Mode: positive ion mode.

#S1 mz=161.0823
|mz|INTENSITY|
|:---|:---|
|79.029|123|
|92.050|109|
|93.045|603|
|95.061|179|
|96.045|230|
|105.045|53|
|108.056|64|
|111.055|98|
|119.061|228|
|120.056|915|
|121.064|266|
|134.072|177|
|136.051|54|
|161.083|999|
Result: The ion is C8H9N4+. Retention time: 0.5 min.
Peak formulas, by exact mass: 79.029 = C4H3N2+ (loss of C4H6N2) | 92.050 = C6H6N+ (loss of C2H3N3) | 93.045 = C5H5N2+ (loss of C3H4N2) | 95.061 = C5H7N2+ (loss of C3H2N2) | 105.045 = C6H5N2+ (loss of C2H4N2) | 108.056 = C5H6N3+ (loss of C3H3N) | 119.061 = C7H7N2+ (loss of CH2N2) | 120.056 = C6H6N3+ (loss of C2H3N) | 121.064 = C6H7N3+• | 134.072 = C7H8N3+ (loss of HCN) | 161.083 = C8H9N4+ precursor

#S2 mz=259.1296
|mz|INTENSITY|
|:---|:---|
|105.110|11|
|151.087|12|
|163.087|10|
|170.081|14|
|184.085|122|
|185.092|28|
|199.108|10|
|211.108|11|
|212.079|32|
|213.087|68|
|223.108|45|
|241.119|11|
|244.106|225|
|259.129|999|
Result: Ion C11H19N2O5+, likely [M+H]+ of C11H18N2O5; structure open. Retention time: 0.7 min.
Ranked candidates for C11H18N2O5 [M+H]+: aplysiapalythine C, CN=C1CC(O)(CO)CC(NCC(=O)O)=C1OC (0.29) | COC1=C(NC=C(O)CO)CC(O)(CO)CC1=N (in silico) (0.06) | other (0.65)
Peak formulas, by exact mass: 151.087 = C8H11N2O+ | 163.087 = C9H11N2O+ (loss of C2H8O4) | 170.081 = C8H12NO3+ (loss of C3H7NO2) | 184.085 = C8H12N2O3+• | 185.092 = C8H13N2O3+ (loss of C3H6O2) | 199.108 = C9H15N2O3+ (loss of C2H4O2) | 211.108 = C10H15N2O3+ (loss of CH4O2) | 212.079 = C9H12N2O4+• | 213.087 = C9H13N2O4+ (loss of C2H6O) | 223.108 = C11H15N2O3+ (loss of 2 H2O) | 241.119 = C11H17N2O4+ (loss of H2O) | 244.106 = C10H16N2O5+• | 259.129 = C11H19N2O5+ precursor

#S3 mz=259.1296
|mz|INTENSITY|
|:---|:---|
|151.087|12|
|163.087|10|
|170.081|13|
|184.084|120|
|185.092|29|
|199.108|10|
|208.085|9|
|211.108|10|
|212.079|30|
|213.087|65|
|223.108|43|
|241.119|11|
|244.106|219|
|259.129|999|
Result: Ion C11H19N2O5+, likely [M+H]+ of C11H18N2O5; structure open. Retention time: 0.9 min.
Ranked candidates for C11H18N2O5 [M+H]+: aplysiapalythine C, CN=C1CC(O)(CO)CC(NCC(=O)O)=C1OC (0.29) | COC1=C(NC=C(O)CO)CC(O)(CO)CC1=N (in silico) (0.06) | other (0.65)
Peak formulas, by exact mass: 151.087 = C8H11N2O+ | 163.087 = C9H11N2O+ (loss of C2H8O4) | 170.081 = C8H12NO3+ (loss of C3H7NO2) | 184.084 = C8H12N2O3+• | 185.092 = C8H13N2O3+ (loss of C3H6O2) | 199.108 = C9H15N2O3+ (loss of C2H4O2) | 211.108 = C10H15N2O3+ (loss of CH4O2) | 212.079 = C9H12N2O4+• | 213.087 = C9H13N2O4+ (loss of C2H6O) | 223.108 = C11H15N2O3+ (loss of 2 H2O) | 241.119 = C11H17N2O4+ (loss of H2O) | 244.106 = C10H16N2O5+• | 259.129 = C11H19N2O5+ precursor

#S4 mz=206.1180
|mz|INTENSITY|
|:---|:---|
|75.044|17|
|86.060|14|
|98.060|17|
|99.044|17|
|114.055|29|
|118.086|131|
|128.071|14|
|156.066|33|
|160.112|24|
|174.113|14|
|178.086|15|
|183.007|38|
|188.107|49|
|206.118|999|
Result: The ion is C12H16NO2+. Retention time: 1.1 min.
Peak formulas, by exact mass: 75.044 = C3H7O2+ | 86.060 = C4H8NO+ | 98.060 = C5H8NO+ | 99.044 = C5H7O2+ | 114.055 = C5H8NO2+ (loss of C7H8) | 118.086 = C5H12NO2+ (loss of C7H4) | 128.071 = C6H10NO2+ (loss of C6H6) | 160.112 = C11H14N+ (loss of CH2O2) | 178.086 = C10H12NO2+ (loss of C2H4) | 188.107 = C12H14NO+ (loss of H2O) | 206.118 = C12H16NO2+ precursor

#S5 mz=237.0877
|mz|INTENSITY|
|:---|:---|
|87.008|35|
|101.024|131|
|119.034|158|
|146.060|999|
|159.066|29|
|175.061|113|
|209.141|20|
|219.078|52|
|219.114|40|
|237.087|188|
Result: The ion is C11H13N2O4+. Retention time: 1.0 min.
Ranked candidates for C11H12N2O4 [M+H]+: 3-(3-hydroxy-2-oxo-2,3-dihydro-1H-indol-3-yl)-alanine, NC(CC1(O)C(=O)Nc2ccccc21)C(=O)O (0.34) | O=C(O)C(Cc1c[nH]c2ccc(O)cc12)NO (0.06) | Formylkynurenine, NC(CC(=O)c1ccccc1NC=O)C(=O)O (0.04) | other (0.56)
Peak formulas, by exact mass: 101.024 = C4H5O3+ | 119.034 = C4H7O4+ | 146.060 = C9H8NO+ (loss of C2H5NO3) | 237.087 = C11H13N2O4+ precursor

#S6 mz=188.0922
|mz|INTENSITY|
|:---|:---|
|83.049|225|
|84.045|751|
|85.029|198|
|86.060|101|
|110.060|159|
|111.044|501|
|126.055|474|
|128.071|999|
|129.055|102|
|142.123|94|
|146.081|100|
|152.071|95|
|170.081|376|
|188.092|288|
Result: The ion is C8H14NO4+. Possibly formed in the source. Retention time: 1.0 min.
Peak formulas, by exact mass: 83.049 = C5H7O+ | 84.045 = C4H6NO+ | 85.029 = C4H5O2+ | 86.060 = C4H8NO+ | 110.060 = C6H8NO+ (loss of C2H6O3) | 111.044 = C6H7O2+ (loss of C2H7NO2) | 126.055 = C6H8NO2+ (loss of C2H6O2) | 128.071 = C6H10NO2+ (loss of C2H4O2) | 129.055 = C6H9O3+ (loss of C2H5NO) | 146.081 = C6H12NO3+ (loss of C2H2O) | 152.071 = C8H10NO2+ (loss of 2 H2O) | 170.081 = C8H12NO3+ (loss of H2O) | 188.092 = C8H14NO4+ precursor

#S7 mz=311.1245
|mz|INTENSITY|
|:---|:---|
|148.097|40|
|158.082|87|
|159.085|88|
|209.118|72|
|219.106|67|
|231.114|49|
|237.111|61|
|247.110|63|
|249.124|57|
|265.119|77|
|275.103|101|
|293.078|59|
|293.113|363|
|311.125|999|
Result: Ion C14H19N2O6+, likely [M+H]+ of C14H18N2O6; structure open. Retention time: 1.0 min.
Peak formulas, by exact mass: 148.097 = C6H14NO3+ | 158.082 = C7H12NO3+ | 209.118 = C12H17O3+ | 231.114 = C13H15N2O2+ (loss of CH4O4) | 249.124 = C13H17N2O3+ (loss of CH2O3) | 265.119 = C13H17N2O4+ (loss of CH2O2) | 275.103 = C14H15N2O4+ (loss of 2 H2O) | 293.113 = C14H17N2O5+ (loss of H2O) | 311.125 = C14H19N2O6+ precursor

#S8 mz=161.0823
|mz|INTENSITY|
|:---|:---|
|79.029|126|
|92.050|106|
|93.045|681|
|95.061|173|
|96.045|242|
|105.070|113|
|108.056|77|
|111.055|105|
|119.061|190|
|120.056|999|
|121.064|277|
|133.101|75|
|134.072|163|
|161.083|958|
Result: The ion is C8H9N4+. Retention time: 0.3 min.
Peak formulas, by exact mass: 79.029 = C4H3N2+ (loss of C4H6N2) | 92.050 = C6H6N+ (loss of C2H3N3) | 93.045 = C5H5N2+ (loss of C3H4N2) | 95.061 = C5H7N2+ (loss of C3H2N2) | 108.056 = C5H6N3+ (loss of C3H3N) | 119.061 = C7H7N2+ (loss of CH2N2) | 120.056 = C6H6N3+ (loss of C2H3N) | 121.064 = C6H7N3+• | 134.072 = C7H8N3+ (loss of HCN) | 161.083 = C8H9N4+ precursor

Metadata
Source given for the study: environmental samples
Mass spectrometer: Q Exactive
Preparation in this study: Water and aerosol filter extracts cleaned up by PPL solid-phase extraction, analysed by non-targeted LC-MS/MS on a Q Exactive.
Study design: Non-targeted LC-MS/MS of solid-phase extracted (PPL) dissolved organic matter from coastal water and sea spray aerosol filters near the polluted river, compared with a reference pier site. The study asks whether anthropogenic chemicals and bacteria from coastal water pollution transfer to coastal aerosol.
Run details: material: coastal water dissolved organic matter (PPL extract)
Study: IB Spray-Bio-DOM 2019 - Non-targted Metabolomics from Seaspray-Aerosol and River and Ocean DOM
